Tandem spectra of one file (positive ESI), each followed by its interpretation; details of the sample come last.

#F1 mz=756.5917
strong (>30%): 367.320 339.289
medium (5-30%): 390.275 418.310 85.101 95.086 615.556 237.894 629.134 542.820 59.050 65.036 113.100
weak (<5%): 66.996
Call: C43H83NO7P+; most likely C43H82NO7P as [M+H]+. No structure assigned. Likely class: Glycerophospholipids. (p = 0.96).

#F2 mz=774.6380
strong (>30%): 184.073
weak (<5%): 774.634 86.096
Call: [M+H]+ of PC O-36:1, C44H88NO7P. (p = 0.99).

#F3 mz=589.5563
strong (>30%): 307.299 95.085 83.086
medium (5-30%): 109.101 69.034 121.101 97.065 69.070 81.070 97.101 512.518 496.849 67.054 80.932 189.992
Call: Main product ions: 307.299 C21H39O+, 95.085 C7H11+, 83.086 C6H11+. Best ion formula, uncertain: C39H73O3+. (p = 0.89).

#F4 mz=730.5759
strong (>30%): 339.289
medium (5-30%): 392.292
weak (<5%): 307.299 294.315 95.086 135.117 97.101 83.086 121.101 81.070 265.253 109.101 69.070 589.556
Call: Composition C41H81NO7P+; not identified further. Likely class: Glycerophospholipids. (p = 1.00).

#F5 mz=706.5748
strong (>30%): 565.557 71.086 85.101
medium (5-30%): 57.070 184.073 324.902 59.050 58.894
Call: Composition C39H81NO7P+; not identified further. Likely class: Glycerophospholipids. (p = 0.97).

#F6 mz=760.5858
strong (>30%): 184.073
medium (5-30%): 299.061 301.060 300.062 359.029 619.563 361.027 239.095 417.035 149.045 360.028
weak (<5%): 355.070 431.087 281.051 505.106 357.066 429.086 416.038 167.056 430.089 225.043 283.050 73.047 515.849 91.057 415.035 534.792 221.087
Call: Composition C42H83NO8P+; not identified further. Likely class: Glycerophospholipids. (p = 0.99).

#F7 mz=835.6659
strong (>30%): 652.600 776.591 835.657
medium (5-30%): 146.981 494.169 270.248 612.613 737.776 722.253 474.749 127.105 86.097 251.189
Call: [M+Na]+ of SM 42:2;O2, C47H93N2O6P. (p = 0.93).

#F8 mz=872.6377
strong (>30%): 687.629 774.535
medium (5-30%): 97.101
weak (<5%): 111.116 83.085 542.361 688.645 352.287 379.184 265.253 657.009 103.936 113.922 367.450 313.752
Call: Peaks explained: 687.629 C45H83O4+, 111.116 C8H15+, 97.101 C7H13+. phosphatidylserine; PS 42:2; C48H90NO10P; [M+H]+. Only the total of carbons and double bonds is known.

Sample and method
Organism or sample type: Homo sapiens
Mass spectrometer: Thermo Q Exactive Orbitrap
Study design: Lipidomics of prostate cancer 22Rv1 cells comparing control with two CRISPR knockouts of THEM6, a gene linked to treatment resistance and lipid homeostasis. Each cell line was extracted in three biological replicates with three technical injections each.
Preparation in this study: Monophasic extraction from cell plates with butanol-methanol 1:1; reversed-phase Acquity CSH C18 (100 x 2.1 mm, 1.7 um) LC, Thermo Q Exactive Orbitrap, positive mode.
Sample: genotype: THEM6 knockout 1 (CRISPR); strain: 22Rv1; material: prostate cancer cells; extract: butanol-methanol 1:1
Project: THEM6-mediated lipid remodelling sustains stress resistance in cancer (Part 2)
